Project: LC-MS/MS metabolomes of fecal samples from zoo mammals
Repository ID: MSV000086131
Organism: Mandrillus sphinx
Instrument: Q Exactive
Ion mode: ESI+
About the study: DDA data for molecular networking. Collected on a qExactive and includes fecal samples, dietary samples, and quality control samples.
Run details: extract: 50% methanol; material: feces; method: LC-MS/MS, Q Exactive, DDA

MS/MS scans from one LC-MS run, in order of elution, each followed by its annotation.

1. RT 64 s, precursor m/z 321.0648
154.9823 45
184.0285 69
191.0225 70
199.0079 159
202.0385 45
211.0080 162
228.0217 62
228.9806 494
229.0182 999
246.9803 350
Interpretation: Not annotated.

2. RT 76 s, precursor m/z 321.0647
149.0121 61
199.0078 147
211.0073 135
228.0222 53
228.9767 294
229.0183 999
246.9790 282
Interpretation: Unknown.

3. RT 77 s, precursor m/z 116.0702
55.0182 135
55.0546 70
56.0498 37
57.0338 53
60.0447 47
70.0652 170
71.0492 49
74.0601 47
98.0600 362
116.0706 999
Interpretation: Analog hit: 5-aminolevulinic acid | NCC(=O)CCC(=O)O | [M+H]+ | delta -15.9949 | -O. 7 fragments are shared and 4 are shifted. So [M+H]+ of C5H9NO2. The formula is firmer than the structure.

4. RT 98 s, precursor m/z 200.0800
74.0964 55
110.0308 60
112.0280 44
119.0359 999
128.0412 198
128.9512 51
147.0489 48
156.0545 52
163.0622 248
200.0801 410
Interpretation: Unknown.

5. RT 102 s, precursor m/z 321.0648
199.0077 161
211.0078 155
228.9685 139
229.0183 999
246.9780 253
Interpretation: No confident match or formula.

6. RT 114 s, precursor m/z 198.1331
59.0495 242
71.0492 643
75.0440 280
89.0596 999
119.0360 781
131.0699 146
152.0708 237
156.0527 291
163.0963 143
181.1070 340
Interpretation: C7H20NO5+; most likely C7H16O5 as [M+NH4]+. No structure assigned. Class: Glycerolipids.
Candidates for C7H16O5 [M+NH4]+, with the chance of each: 3-(2-hydroxy-3-methoxypropoxy)propane-1,2-diol, COCC(O)COCC(O)CO, p=9%; 3-[(2S)-3-hydroxy-2-methoxypropoxy]propane-1,2-diol, COC(CO)COCC(O)CO, p=7%; not listed, p=84%

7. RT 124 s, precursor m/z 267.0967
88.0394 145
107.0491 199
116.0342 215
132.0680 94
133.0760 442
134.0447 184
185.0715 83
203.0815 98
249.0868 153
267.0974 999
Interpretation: C12H15N2O5+; most likely C12H14N2O5 as [M+H]+. No structure assigned. Class: Carboxylic acids and derivatives.

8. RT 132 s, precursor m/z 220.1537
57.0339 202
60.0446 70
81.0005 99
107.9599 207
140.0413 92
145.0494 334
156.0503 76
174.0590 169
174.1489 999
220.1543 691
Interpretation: The ion is C10H22NO4+. Class: Carboxylic acids and derivatives.
Candidates for C10H18O4 [M+NH4]+, with the chance of each: 1,4-Butanediol diglycidyl ether, C(CCOCC1CO1)COCC1CO1, p=10%; not listed, p=90%

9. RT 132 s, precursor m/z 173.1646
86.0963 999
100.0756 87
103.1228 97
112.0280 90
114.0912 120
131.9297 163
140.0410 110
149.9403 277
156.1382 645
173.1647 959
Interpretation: C9H21N2O+; most likely C9H20N2O as [M+H]+. No structure assigned. Class: Carboximidic acids and derivatives.
Candidates for C9H20N2O [M+H]+, with the chance of each: N-(5-aminopentyl)butanamide, CCCC(=O)NCCCCCN (in silico), p=11%; N-(5-aminopentyl)-2-methylpropanamide, CC(C)C(=O)NCCCCCN, p=5%; not listed, p=84%

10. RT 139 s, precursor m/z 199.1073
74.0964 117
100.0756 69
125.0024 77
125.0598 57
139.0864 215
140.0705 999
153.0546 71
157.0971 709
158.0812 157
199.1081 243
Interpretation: The ion is C9H15N2O3+.

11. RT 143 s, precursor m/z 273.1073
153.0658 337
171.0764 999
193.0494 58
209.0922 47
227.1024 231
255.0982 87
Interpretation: C11H17N2O6+; most likely C11H16N2O6 as [M+H]+. No structure assigned.

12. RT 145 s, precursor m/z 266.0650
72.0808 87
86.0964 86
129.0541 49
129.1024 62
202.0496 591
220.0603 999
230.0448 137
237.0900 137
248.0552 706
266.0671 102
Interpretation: C12H12NO6+; most likely C12H11NO6 as [M+H]+. No structure assigned.

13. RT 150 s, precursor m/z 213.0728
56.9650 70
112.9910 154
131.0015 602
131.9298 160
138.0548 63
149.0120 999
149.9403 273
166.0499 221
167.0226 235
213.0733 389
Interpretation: Not annotated.

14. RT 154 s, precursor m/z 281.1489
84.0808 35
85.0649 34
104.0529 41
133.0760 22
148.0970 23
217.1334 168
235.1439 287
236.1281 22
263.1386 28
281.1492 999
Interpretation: C14H21N2O4+; most likely C14H20N2O4 as [M+H]+. No structure assigned. Class: Carboxylic acids and derivatives.

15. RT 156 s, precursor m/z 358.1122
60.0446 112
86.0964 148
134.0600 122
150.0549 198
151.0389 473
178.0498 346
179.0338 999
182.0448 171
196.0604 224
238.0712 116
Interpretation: The ion is C15H20NO9+. Class: Carboxylic acids and derivatives.

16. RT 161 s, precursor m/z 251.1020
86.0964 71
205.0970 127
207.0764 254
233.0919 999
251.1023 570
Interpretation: The ion is C12H15N2O4+.

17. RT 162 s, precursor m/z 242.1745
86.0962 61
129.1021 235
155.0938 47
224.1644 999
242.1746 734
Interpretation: C13H24NO3+; most likely C13H23NO3 as [M+H]+. No structure assigned.

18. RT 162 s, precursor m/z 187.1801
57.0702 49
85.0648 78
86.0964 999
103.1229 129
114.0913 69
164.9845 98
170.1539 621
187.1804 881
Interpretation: C10H23N2O+; most likely C10H22N2O as [M+H]+. No structure assigned. Class: Carboximidic acids and derivatives.

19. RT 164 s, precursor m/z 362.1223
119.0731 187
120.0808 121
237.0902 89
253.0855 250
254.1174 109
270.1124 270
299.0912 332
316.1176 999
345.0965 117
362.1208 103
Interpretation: The ion is C18H20NO7+.

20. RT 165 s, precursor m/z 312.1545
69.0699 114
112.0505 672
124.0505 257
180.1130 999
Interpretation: Best formula C14H21N3O5 as [M+H]+; not identified further.

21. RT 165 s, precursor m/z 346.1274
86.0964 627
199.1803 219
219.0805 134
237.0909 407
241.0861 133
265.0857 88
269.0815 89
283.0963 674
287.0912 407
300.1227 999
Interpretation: C18H20NO6+; most likely C18H19NO6 as [M+H]+. No structure assigned. Class: Carboxylic acids and derivatives.

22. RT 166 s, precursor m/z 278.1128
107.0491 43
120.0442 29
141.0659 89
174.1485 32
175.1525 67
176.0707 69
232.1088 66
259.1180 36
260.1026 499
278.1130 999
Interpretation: C13H16N3O4+; most likely C13H15N3O4 as [M+H]+. No structure assigned.

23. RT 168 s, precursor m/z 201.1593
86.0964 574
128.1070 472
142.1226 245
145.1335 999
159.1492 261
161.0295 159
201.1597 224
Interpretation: [M+H]+ of C10H20N2O2; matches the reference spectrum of CCC(=O)NCCCCCNC(C)=O.

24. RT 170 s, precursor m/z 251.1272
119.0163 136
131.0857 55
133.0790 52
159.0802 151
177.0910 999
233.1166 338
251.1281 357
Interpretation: C14H19O4+; most likely C14H18O4 as [M+H]+. No structure assigned.

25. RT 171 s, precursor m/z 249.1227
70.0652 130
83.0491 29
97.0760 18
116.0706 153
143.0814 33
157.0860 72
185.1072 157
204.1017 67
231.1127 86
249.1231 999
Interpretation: Tentative composition C13H17N2O3+.

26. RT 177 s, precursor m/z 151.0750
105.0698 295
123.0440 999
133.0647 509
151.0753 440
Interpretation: The ion is C9H11O2+.

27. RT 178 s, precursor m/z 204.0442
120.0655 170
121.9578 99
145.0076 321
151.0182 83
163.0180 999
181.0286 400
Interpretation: No annotation.

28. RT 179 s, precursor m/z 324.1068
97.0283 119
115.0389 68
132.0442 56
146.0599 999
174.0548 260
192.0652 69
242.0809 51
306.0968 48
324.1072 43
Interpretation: The ion is C15H18NO7+.

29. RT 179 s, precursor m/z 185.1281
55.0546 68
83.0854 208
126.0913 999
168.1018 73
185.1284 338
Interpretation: The ion is C9H17N2O2+.

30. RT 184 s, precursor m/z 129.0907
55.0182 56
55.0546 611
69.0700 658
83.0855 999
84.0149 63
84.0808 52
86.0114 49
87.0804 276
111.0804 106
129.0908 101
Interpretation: C7H13O2+; most likely C7H12O2 as [M+H]+. No structure assigned. Class: Lactones.
Candidates for C7H12O2 [M+H]+, with the chance of each: CCC1CCCC(=O)O1, p=4%; 4-butan-2-yloxetan-2-one, CCC(C)C1CC(=O)O1, p=4%; CC1CCC(=O)OC1C, p=4%; not listed, p=88%

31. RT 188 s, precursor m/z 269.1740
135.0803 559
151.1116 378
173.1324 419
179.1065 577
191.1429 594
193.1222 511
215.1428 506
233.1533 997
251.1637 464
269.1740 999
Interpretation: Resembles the [M+H]+ spectrum of Verrucarol (CC1=CC2OC3CC(O)C(C)(C2(CO)CC1)C31CO1, m/z 267.1591); the precursor differs by +H2. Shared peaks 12, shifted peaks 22. So [M+H]+ of C15H24O4. The scaffold is a hypothesis.

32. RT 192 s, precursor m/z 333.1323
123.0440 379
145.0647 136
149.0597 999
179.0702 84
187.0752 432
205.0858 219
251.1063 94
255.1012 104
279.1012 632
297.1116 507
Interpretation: The ion is C18H21O6+.

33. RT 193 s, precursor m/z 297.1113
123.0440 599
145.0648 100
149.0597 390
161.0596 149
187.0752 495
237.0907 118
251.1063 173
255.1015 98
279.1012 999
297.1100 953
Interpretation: Unknown.

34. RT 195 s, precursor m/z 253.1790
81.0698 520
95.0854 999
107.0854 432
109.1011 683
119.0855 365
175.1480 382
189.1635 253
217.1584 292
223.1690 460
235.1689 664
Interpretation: C15H25O3+; most likely C15H24O3 as [M+H]+. No structure assigned.

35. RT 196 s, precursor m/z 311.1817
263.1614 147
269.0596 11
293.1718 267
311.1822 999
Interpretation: The ion is C15H28NaO5+.

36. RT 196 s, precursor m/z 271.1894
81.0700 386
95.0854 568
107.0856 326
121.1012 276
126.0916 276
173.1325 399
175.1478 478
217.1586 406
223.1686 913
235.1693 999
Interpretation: C15H27O4+; most likely C15H26O4 as [M+H]+. No structure assigned.
Candidates for C15H26O4 [M+H]+, with the chance of each: CC1CCC2C(C)(C)CC(C)(CO)C2(O)C1C(=O)O, p=5%; CC1(CO)C(O)CCC2(C)C1CCCC21OCCO1, p=5%; not listed, p=90%

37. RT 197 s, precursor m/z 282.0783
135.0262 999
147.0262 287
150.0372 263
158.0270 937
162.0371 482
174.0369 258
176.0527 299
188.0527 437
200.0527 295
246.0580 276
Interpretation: The ion is C13H16NO4S+.

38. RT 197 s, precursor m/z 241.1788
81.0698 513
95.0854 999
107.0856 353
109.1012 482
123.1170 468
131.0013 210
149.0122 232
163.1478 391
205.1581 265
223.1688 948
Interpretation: The ion is C14H25O3+.
